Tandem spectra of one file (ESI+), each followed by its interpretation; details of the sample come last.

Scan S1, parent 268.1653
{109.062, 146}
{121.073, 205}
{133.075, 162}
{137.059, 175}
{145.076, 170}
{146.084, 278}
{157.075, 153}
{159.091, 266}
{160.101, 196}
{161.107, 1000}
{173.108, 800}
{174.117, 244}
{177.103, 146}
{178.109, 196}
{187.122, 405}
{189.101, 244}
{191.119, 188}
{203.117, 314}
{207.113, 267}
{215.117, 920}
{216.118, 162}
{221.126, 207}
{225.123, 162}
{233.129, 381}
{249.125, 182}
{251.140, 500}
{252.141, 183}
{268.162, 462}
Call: Tentative composition C13H22N3O3+. Retention 1.0 min.
Assigned peaks: 109.062 = C2H9N2O3+ loss of C11H13N; 133.075 = C8H9N2+ loss of C5H13NO3; 137.059 = C8H9O2+ loss of C5H13N3O; 145.076 = C9H9N2+ loss of C4H13NO3; 157.075 = C10H9N2+ loss of C3H13NO3; 159.091 = C10H11N2+ loss of C3H11NO3; 161.107 = C10H13N2+ loss of C3H9NO3; 173.108 = C11H13N2+ loss of C2H9NO3; 177.103 = C10H13N2O+ loss of C3H9NO2; 187.122 = C12H15N2+ loss of CH7NO3; 189.101 = C11H13N2O+ loss of C2H9NO2; 191.119 = C11H15N2O+ loss of C2H7NO2; 203.117 = C12H15N2O+ loss of CH7NO2; 207.113 = C11H15N2O2+ loss of C2H7NO; 215.117 = C13H15N2O+ loss of 2 H2O + NH3; 221.126 = C12H17N2O2+ loss of CH5NO; 225.123 = C11H17N2O3+ loss of C2H5N; 233.129 = C13H17N2O2+ loss of H2O + NH3; 251.140 = C13H19N2O3+ loss of NH3

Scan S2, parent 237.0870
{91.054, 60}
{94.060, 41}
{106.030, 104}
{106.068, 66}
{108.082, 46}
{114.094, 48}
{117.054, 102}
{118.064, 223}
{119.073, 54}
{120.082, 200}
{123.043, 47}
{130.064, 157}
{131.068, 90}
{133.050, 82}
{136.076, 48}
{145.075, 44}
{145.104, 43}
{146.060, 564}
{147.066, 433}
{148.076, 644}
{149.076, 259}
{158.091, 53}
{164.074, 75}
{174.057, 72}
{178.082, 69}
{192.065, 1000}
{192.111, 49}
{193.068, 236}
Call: Ion C11H13N2O4+, likely [M+H]+ of C11H12N2O4; structure open. Retention 1.7 min.
Assigned peaks: 91.054 = C7H7+ loss of C4H6N2O4; 106.030 = C6H4NO+ loss of C5H9NO3; 108.082 = C7H10N+ loss of C4H3NO4; 117.054 = C5H9O3+ loss of C6H4N2O; 118.064 = C8H8N+ loss of C3H5NO4; 120.082 = C8H10N+ loss of C3H3NO4; 123.043 = C7H7O2+ loss of C4H6N2O2; 130.064 = C9H8N+ loss of C2H5NO4; 133.050 = C5H9O4+ loss of C6H4N2; 136.076 = C8H10NO+ loss of C3H3NO3; 145.075 = C9H9N2+ loss of C2H4O4; 146.060 = C9H8NO+ loss of C2H5NO3; 148.076 = C9H10NO+ loss of C2H3NO3; 174.057 = C10H8NO2+ loss of CH5NO2; 192.065 = C10H10NO3+ loss of CH3NO

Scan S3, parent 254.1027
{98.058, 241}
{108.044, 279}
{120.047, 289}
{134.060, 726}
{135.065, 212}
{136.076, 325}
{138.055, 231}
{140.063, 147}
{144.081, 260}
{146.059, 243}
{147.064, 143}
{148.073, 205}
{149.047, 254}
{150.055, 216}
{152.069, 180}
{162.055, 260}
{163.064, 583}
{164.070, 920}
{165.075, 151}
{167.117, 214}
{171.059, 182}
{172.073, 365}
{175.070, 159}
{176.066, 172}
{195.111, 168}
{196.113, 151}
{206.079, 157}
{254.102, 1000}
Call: Tentative composition C12H16NO5+. Retention 2.3 min.
Assigned peaks: 108.044 = C6H6NO+ loss of C6H10O4; 134.060 = C8H8NO+ loss of C4H8O4; 136.076 = C8H10NO+ loss of C4H6O4; 138.055 = C7H8NO2+ loss of C5H8O3; 144.081 = C10H10N+ loss of C2H6O5; 146.059 = C9H8NO+ loss of C3H8O4; 147.064 = C6H11O4+ loss of C6H5NO; 150.055 = C8H8NO2+ loss of C4H8O3; 152.069 = C8H10NO2+ loss of C4H6O3; 162.055 = C9H8NO2+ loss of C3H8O3; 164.070 = C9H10NO2+ loss of C3H6O3; 206.079 = C11H12NO3+ loss of CH4O2; 254.102 = C12H16NO5+ precursor

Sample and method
Source: Solanum tuberosum
Instrument: maXis Impact
Study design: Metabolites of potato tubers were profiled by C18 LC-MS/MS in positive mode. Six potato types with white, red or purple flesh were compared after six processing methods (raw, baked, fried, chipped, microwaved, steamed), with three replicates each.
Strain: All Blue
Material: potato tuber
Treatment: Fries
Flesh color: Purple
Method: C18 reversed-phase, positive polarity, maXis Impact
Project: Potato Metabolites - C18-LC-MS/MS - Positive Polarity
